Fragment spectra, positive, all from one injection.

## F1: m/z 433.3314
big peaks	255.211 [C19H27+]	273.222 [C19H29O+]
mid-size peaks	256.215	274.226	415.321 [C27H43O3+]
small peaks	85.065	113.060	147.117	161.133	275.229	357.280 [C24H37O2+]	358.283	397.311	416.325	433.332 [C27H45O4+ (precursor)]
Identity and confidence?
Ion formula C27H45O4+; adduct and structure open. Estimated probability 1.00. Eluted at 1534 s.

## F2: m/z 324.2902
big peaks	62.060 [C2H8NO+]	67.054 [C5H7+]	81.070 [C6H9+]	95.086 [C7H11+]
mid-size peaks	69.070 [C5H9+]	79.054 [C6H7+]	83.050 [C5H7O+]	83.086 [C6H11+]	91.054 [C7H7+]	93.070 [C7H9+]	97.101 [C7H13+]	105.071 [C8H9+]	107.085 [C8H11+]	109.101 [C8H13+]	119.086 [C9H11+]	121.101 [C9H13+]	123.117 [C9H15+]	293.212	306.280 [C20H36NO+]	307.265 [C20H35O2+]
small peaks	71.086 [C5H11+]	85.101 [C6H13+]	97.065 [C6H9O+]	133.101 [C10H13+]	135.117 [C10H15+]	161.132 [C12H17+]	240.233 [C15H30NO+]	307.283
What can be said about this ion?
[M+H]+ of NAE 18:2, C20H37NO2 (rule-based lipid annotation). Eluted at 1578 s.

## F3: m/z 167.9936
big peaks	124.022 [C6H6NS+]	135.014 [C7H5NS+•]	167.994 [C7H6NS2+ (precursor)]
mid-size peaks	70.065	84.960	92.050 [C6H6N+]	109.011 [C6H5S+]	110.018 [C6H6S+•]	136.022 [C7H6NS+]
small peaks	65.038 [C5H5+]	67.054	72.044	77.038	80.050	81.070	89.070	90.035	93.054	97.065	98.061	104.050 [C7H6N+]	105.045	125.025	137.024
Annotation?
Formula C7H5NS2, ion [M+H]+. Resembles 2-Mercaptobenzothiazole (S=c1[nH]c2ccccc2s1) but not peak for peak; possibly an isomer. Belongs to Organoheterocyclic compounds / Benzothiazoles. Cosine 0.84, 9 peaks. Eluted at 1551 s.

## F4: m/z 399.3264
big peaks	81.070 [C6H9+]	95.086 [C7H11+]	107.086 [C8H11+]	109.102 [C8H13+]	121.102 [C9H13+]	147.117 [C11H15+]	175.148 [C13H19+]	189.165 [C14H21+]	201.164 [C15H21+]	203.180 [C15H23+]	215.180 [C16H23+]	229.196 [C17H25+]	243.212 [C18H27+]	257.227 [C19H29+]	399.326 [C27H43O2+ (precursor)]
mid-size peaks	93.070 [C7H9+]	97.102 [C7H13+]	133.101 [C10H13+]	135.117 [C10H15+]	149.133 [C11H17+]	161.133 [C12H17+]	187.149 [C14H19+]	223.170 [C14H23O2+]	235.170 [C15H23O2+]	237.186 [C15H25O2+]	263.200 [C17H27O2+]	289.217 [C19H29O2+]	317.249 [C21H33O2+]
Best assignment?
Level 3: related to the [M+H-2H2O]+ ion of ChenoDeoxyCholic acid, CC(CCC(=O)O)C1CCC2C3C(O)CC4CC(O)CCC4(C)C3CCC12C, with +C3H6 (+42.0470 Da). That gives C27H43O2+. The formula is firmer than the structure. Eluted at 1545 s.

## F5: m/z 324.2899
big peaks	62.060 [C2H8NO+]	67.055 [C5H7+]	81.070 [C6H9+]	95.086 [C7H11+]
mid-size peaks	69.070 [C5H9+]	71.085 [C5H11+]	79.054 [C6H7+]	83.050 [C5H7O+]	83.085 [C6H11+]	91.054 [C7H7+]	93.070 [C7H9+]	97.065 [C6H9O+]	97.101 [C7H13+]	107.086 [C8H11+]	109.101 [C8H13+]	119.086 [C9H11+]	121.101 [C9H13+]	123.118 [C9H15+]	133.101 [C10H13+]	135.117 [C10H15+]	199.099	306.279 [C20H36NO+]
small peaks	85.101 [C6H13+]	105.070 [C8H9+]	125.097 [C8H13O+]	247.243 [C18H31+]	307.264 [C20H35O2+]	307.283
Best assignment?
[M+H]+ of NAE 18:2, C20H37NO2. Estimated probability 0.93. Eluted at 1576 s.

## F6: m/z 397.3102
big peaks	81.070 [C6H9+]	95.086 [C7H11+]	109.101 [C8H13+]	121.101 [C9H13+]	135.117 [C10H15+]	189.164 [C14H21+]	201.164 [C15H21+]	203.180 [C15H23+]	215.180 [C16H23+]	397.311 [C27H41O2+ (precursor)]
mid-size peaks	83.086 [C6H11+]	93.070 [C7H9+]	105.070 [C8H9+]	107.086 [C8H11+]	119.086 [C9H11+]	133.101 [C10H13+]	147.117 [C11H15+]	149.133 [C11H17+]	161.133 [C12H17+]	163.148 [C12H19+]	175.148 [C13H19+]	187.148 [C14H19+]	216.184	217.195 [C16H25+]	229.196 [C17H25+]	243.211 [C18H27+]	257.227 [C19H29+]	287.201 [C19H27O2+]
Identity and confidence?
Ion formula C27H41O2+; adduct and structure open. Likely class: Steroids and steroid derivatives. Estimated probability 1.00. Eluted at 1530 s.

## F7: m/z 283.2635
big peaks	69.070 [C5H9+]	71.086 [C5H11+]	81.070 [C6H9+]	83.086 [C6H11+]	85.101 [C6H13+]	93.070 [C7H9+]	95.086 [C7H11+]	97.065 [C6H9O+]	97.101 [C7H13+]	107.086 [C8H11+]	121.101 [C9H13+]	135.117 [C10H15+]
mid-size peaks	57.070 [C4H9+]	67.054 [C5H7+]	79.054 [C6H7+]	83.049 [C5H7O+]	84.045	87.019	109.101 [C8H13+]	111.081 [C7H11O+]	111.117 [C8H15+]	123.117 [C9H15+]	125.096 [C8H13O+]	127.050	149.133 [C11H17+]	163.149	170.057	191.181
Which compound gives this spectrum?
Ion formula C18H35O2+; adduct and structure open. Likely class: Fatty Acyls. Estimated probability 1.00. Eluted at 1545 s.

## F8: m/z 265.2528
big peaks	67.054 [C5H7+]	69.070 [C5H9+]	71.086 [C5H11+]	81.070 [C6H9+]	83.086 [C6H11+]	93.070 [C7H9+]	95.086 [C7H11+]	97.101 [C7H13+]	107.085 [C8H11+]
mid-size peaks	71.049 [C4H7O+]	79.054 [C6H7+]	84.089	91.054 [C7H7+]	97.067	98.984	109.101 [C8H13+]	121.102 [C9H13+]	123.117 [C9H15+]	131.002	133.100 [C10H13+]	135.118 [C10H15+]	147.115	149.132 [C11H17+]	209.022	212.106	213.064	246.151	247.241
What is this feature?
Ion formula C18H33O+; adduct and structure open. Likely class: Fatty Acyls. Estimated probability 1.00. Eluted at 1547 s.

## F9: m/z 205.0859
big peaks	84.960	149.023 [C8H5O3+]
mid-size peaks	56.964	67.054 [C5H7+]	79.055 [C6H7+]	91.055 [C7H7+]	93.070 [C7H9+]	98.097	105.069 [C8H9+]	120.081	121.029 [C7H5O2+]	131.002	150.027	190.032	203.086
small peaks	69.071 [C5H9+]	70.993	71.086	81.070 [C6H9+]	100.990	109.101	119.086 [C9H11+]	121.038	121.103	133.034	149.134	197.100	202.077
Best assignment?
Ion formula C12H13O3+; adduct and structure open. Estimated probability 0.98. Eluted at 1536 s.
Ranked candidates for C12H14O4 [M+H-H2O]+: 11% Monobutyl phthalate, CCCCOC(=O)c1ccccc1C(=O)O; 89% not listed

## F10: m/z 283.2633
big peaks	69.070 [C5H9+]	71.085 [C5H11+]	81.070 [C6H9+]	83.086 [C6H11+]	85.101 [C6H13+]	93.070 [C7H9+]	95.086 [C7H11+]	97.065 [C6H9O+]	97.102 [C7H13+]	107.086 [C8H11+]	109.101 [C8H13+]	121.102 [C9H13+]	135.117 [C10H15+]
mid-size peaks	57.070 [C4H9+]	67.054 [C5H7+]	79.055 [C6H7+]	83.049 [C5H7O+]	84.044	87.019	111.081 [C7H11O+]	111.117 [C8H15+]	123.117 [C9H15+]	125.097 [C8H13O+]	127.051	139.112 [C9H15O+]	149.133 [C11H17+]	163.148	170.056
Annotation?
Ion formula C18H35O2+; adduct and structure open. Likely class: Fatty Acyls. Estimated probability 1.00. Eluted at 1547 s.

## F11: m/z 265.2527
big peaks	67.054 [C5H7+]	69.070 [C5H9+]	81.070 [C6H9+]	83.086 [C6H11+]	93.070 [C7H9+]	95.086 [C7H11+]	97.101 [C7H13+]	135.117 [C10H15+]
mid-size peaks	71.086 [C5H11+]	79.054 [C6H7+]	85.101 [C6H13+]	96.089	97.065 [C6H9O+]	98.985	107.086 [C8H11+]	109.102 [C8H13+]	111.082 [C7H11O+]	111.117 [C8H15+]	121.101 [C9H13+]	123.117 [C9H15+]	149.132 [C11H17+]	163.148 [C12H19+]	247.242 [C18H31+]	265.255 [C18H33O+ (precursor)]
small peaks	85.065 [C5H9O+]	191.178	206.083	228.233
Identity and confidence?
Lipid FA 18:1 (C18H34O2, [M+H-H2O]+), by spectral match. Double-bond position and branching are not determined. Compound class: fatty acid. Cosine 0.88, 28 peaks. Eluted at 1562 s.

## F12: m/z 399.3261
big peaks	81.070 [C6H9+]	95.085 [C7H11+]	109.102 [C8H13+]	121.102 [C9H13+]	189.164 [C14H21+]	201.164 [C15H21+]	203.180 [C15H23+]	215.180 [C16H23+]	237.186 [C15H25O2+]	243.211 [C18H27+]	257.227 [C19H29+]	399.327 [C27H43O2+ (precursor)]
mid-size peaks	97.102 [C7H13+]	107.086 [C8H11+]	133.102 [C10H13+]	135.118 [C10H15+]	147.117 [C11H15+]	149.133 [C11H17+]	161.133 [C12H17+]	175.149 [C13H19+]	187.148 [C14H19+]	217.194	223.170 [C14H23O2+]	229.196 [C17H25+]	263.201 [C17H27O2+]	289.217 [C19H29O2+]	317.248 [C21H33O2+]	339.251
Which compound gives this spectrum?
Likely formula C27H46O4 ([M+H-2H2O]+, ion C27H43O2+). Likely class: Steroids and steroid derivatives. Estimated probability 0.73. Eluted at 1548 s.
Ranked candidates: 21% 3beta,7beta-Dihydroxy-5beta-cholestan-26-oic acid, CC(CCCC(C)C1CCC2C3C(O)CC4CC(O)CCC4(C)C3CCC12C)C(=O)O as [M+H-2H2O]+; 20% 3-hydroxy-5-cholestenoic acid, CC(CCCC(C)C1CCC2C3CC=C4CC(O)CCC4(C)C3CCC12C)C(=O)O as [M+H-H2O]+; 59% not listed

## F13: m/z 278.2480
big peaks	67.054 [C5H7+]	81.070 [C6H9+]	93.070 [C7H9+]	95.086 [C7H11+]	109.101 [C8H13+]
mid-size peaks	69.070 [C5H9+]	79.054 [C6H7+]	83.086 [C6H11+]	105.070 [C8H9+]	107.086 [C8H11+]	119.086 [C9H11+]	121.101 [C9H13+]	123.117 [C9H15+]	131.086 [C10H11+]	133.101 [C10H13+]	135.117 [C10H15+]	149.133 [C11H17+]	205.123	261.222 [C18H29O+]
small peaks	91.055 [C7H7+]	96.089	97.101 [C7H13+]	137.133 [C10H17+]	145.101 [C11H13+]	147.117 [C11H15+]	163.149 [C12H19+]	187.149	243.212 [C18H27+]
What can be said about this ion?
Ion formula C18H32NO+; adduct and structure open. Estimated probability 0.98. Eluted at 1579 s.

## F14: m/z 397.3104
big peaks	81.070 [C6H9+]	95.085 [C7H11+]	109.102 [C8H13+]	121.102 [C9H13+]	189.164 [C14H21+]	201.164 [C15H21+]	203.180 [C15H23+]	215.180 [C16H23+]	397.310 [C27H41O2+ (precursor)]
mid-size peaks	83.086 [C6H11+]	93.070 [C7H9+]	105.070 [C8H9+]	107.086 [C8H11+]	119.086 [C9H11+]	133.102 [C10H13+]	135.117 [C10H15+]	147.117 [C11H15+]	149.133 [C11H17+]	161.133 [C12H17+]	175.149 [C13H19+]	187.149 [C14H19+]	217.196 [C16H25+]	229.195 [C17H25+]	241.196 [C18H25+]	243.212 [C18H27+]	257.227 [C19H29+]	287.202 [C19H27O2+]	379.299 [C27H39O+]
Best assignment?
Ion formula C27H41O2+; adduct and structure open. Likely class: Steroids and steroid derivatives. Estimated probability 1.00. Eluted at 1528 s.

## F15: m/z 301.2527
big peaks	283.242 [C21H31+]
mid-size peaks	77.006	81.070 [C6H9+]	83.086 [C6H11+]	95.086 [C7H11+]	105.070 [C8H9+]	107.086 [C8H11+]	109.102 [C8H13+]	121.101 [C9H13+]	133.102 [C10H13+]	135.117 [C10H15+]	147.117 [C11H15+]	149.133 [C11H17+]	161.133 [C12H17+]	165.979	173.133 [C13H17+]	175.149 [C13H19+]	187.149 [C14H19+]	189.164 [C14H21+]	191.988	201.164 [C15H21+]	213.164 [C16H21+]	226.216	227.180 [C17H23+]	257.227 [C19H29+]	263.204	284.246	301.253 [C21H33O+ (precursor)]
Best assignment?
Likely formula C21H32O ([M+H]+, ion C21H33O+). Likely class: Steroids and steroid derivatives. Estimated probability 0.82. Eluted at 1530 s.
Ranked candidates: 24% CC(=O)C1CCC2C3CCC4CCCCC4(C)C3=CCC12C as [M+H]+; 6% 3alpha-hydroxy-5alpha-pregnan-20-one, CC(=O)C1CCC2C3CCC4CC(O)CCC4(C)C3CCC12C as [M+H-H2O]+; 4% C=CC1CCC2C3CC=C4CCC(O)CC4(C)C3CCC12C as [M+H]+; 66% not listed

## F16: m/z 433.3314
big peaks	255.211 [C19H27+]	273.222 [C19H29O+]
mid-size peaks	256.215	274.225	415.321 [C27H43O3+]
small peaks	85.065	113.060 [C6H9O2+]	147.117	161.133	257.219	357.280 [C24H37O2+]	358.283	397.311	416.324	433.332 [C27H45O4+ (precursor)]
Annotation?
Ion formula C27H45O4+; adduct and structure open. Estimated probability 1.00. Eluted at 1536 s.

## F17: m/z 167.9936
big peaks	135.014 [C7H5NS+•]	167.994 [C7H6NS2+ (precursor)]
mid-size peaks	70.065	84.960	92.050 [C6H6N+]	109.011 [C6H5S+]	110.018 [C6H6S+•]	124.022 [C6H6NS+]	136.021 [C7H6NS+]
small peaks	65.039 [C5H5+]	69.070	72.044	80.050	81.070	86.096	93.053	95.086	96.080	98.060	100.025	108.003	125.023	126.017	126.092	134.004	137.008	137.024	140.983 [C6H5S2+]
Which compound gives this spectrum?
[M+H]+ of C7H5NS2. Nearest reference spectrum 2-Mercaptobenzothiazole, S=c1[nH]c2ccccc2s1; the fit is partial, so an isomer is as likely. Belongs to Benzothiazoles. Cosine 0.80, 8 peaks. Eluted at 1554 s.

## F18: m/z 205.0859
big peaks	84.960	149.023 [C8H5O3+]
mid-size peaks	81.071 [C6H9+]	105.069 [C8H9+]	121.029 [C7H5O2+]	203.084
small peaks	56.965	65.039 [C5H5+]	69.069 [C5H9+]	82.013	82.980	83.085	91.054	95.086	98.096	107.087	109.076	109.101	119.084	120.081	121.102 [C9H13+]	131.000	150.026	178.032	189.078	190.032	194.976	197.097
Best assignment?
Ion formula C12H13O3+; adduct and structure open. Estimated probability 0.99. Eluted at 1539 s.
Ranked candidates: 22% Monobutyl phthalate, CCCCOC(=O)c1ccccc1C(=O)O as [M+H-H2O]+; 3% 2-but-3-en-2-yl-1,3-benzodioxin-4-one, C=CC(C)C1OC(=O)c2ccccc2O1 as [M+H]+; 75% not listed

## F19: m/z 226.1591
big peaks	226.159 [C16H20N+ (precursor)]
mid-size peaks	134.097 [C9H12N+]
small peaks	69.070 [C5H9+]	88.076	92.049 [C6H6N+]	93.057	102.091	114.962	135.100	148.113 [C10H14N+]	149.120 [C10H15N+•]	167.994	170.097 [C12H12N+]	171.101	210.129 [C15H16N+]	211.135 [C15H17N+•]
Best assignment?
Ion formula C16H20N+; adduct and structure open. Likely class: Benzene and substituted derivatives. Estimated probability 1.00. Eluted at 1580 s.

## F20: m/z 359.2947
big peaks	81.070 [C6H9+]	91.054 [C7H7+]	95.086 [C7H11+]	135.117 [C10H15+]
mid-size peaks	67.054 [C5H7+]	83.086 [C6H11+]	93.070 [C7H9+]	107.086 [C8H11+]	109.101 [C8H13+]	119.086 [C9H11+]	121.101 [C9H13+]	123.117 [C9H15+]	133.102 [C10H13+]	147.118 [C11H15+]	149.133 [C11H17+]	163.148 [C12H19+]	177.128 [C12H17O+]	177.164 [C13H21+]	187.148 [C14H19+]	189.164 [C14H21+]	195.139 [C12H19O2+]	203.180 [C15H23+]	235.169 [C15H23O2+]	249.186 [C16H25O2+]	263.202 [C17H27O2+]	323.275 [C24H35+]	359.296 [C24H39O2+ (precursor)]
small peaks	101.042
What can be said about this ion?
Ion formula C24H39O2+; adduct and structure open. Likely class: Steroids and steroid derivatives. Estimated probability 1.00. Eluted at 1565 s.

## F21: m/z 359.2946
big peaks	81.070 [C6H9+]	91.054 [C7H7+]	95.086 [C7H11+]	109.101 [C8H13+]	121.101 [C9H13+]	135.117 [C10H15+]	149.133 [C11H17+]
mid-size peaks	67.054 [C5H7+]	83.086 [C6H11+]	93.070 [C7H9+]	107.086 [C8H11+]	119.086 [C9H11+]	123.117 [C9H15+]	133.101 [C10H13+]	147.117 [C11H15+]	163.148 [C12H19+]	177.164 [C13H21+]	181.123 [C11H17O2+]	189.164 [C14H21+]	195.139 [C12H19O2+]	203.179 [C15H23+]	209.154 [C13H21O2+]	217.196 [C16H25+]	235.170 [C15H23O2+]	249.186 [C16H25O2+]	263.201 [C17H27O2+]	323.274 [C24H35+]	359.295 [C24H39O2+ (precursor)]
What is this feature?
Ion formula C24H39O2+; adduct and structure open. Likely class: Steroids and steroid derivatives. Estimated probability 1.00. Eluted at 1567 s.

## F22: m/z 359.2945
big peaks	81.070 [C6H9+]	91.054 [C7H7+]	95.086 [C7H11+]	107.086 [C8H11+]	109.101 [C8H13+]	121.101 [C9H13+]	135.117 [C10H15+]	149.133 [C11H17+]	359.295 [C24H39O2+ (precursor)]
mid-size peaks	67.054 [C5H7+]	83.085 [C6H11+]	93.070 [C7H9+]	123.117 [C9H15+]	147.117 [C11H15+]	151.112 [C10H15O+]	163.149 [C12H19+]	177.164 [C13H21+]	181.122 [C11H17O2+]	189.164 [C14H21+]	195.139 [C12H19O2+]	203.180 [C15H23+]	209.154 [C13H21O2+]	227.178	235.170 [C15H23O2+]	249.185 [C16H25O2+]	263.201 [C17H27O2+]	323.274 [C24H35+]	357.255
What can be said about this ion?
Ion formula C24H39O2+; adduct and structure open. Likely class: Steroids and steroid derivatives. Estimated probability 1.00. Eluted at 1570 s.

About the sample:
Mass spectrometer: maXis
Preparation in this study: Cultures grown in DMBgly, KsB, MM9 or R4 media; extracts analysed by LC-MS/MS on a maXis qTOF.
Sample metadata: medium: KsB; run type: medium control
Dataset: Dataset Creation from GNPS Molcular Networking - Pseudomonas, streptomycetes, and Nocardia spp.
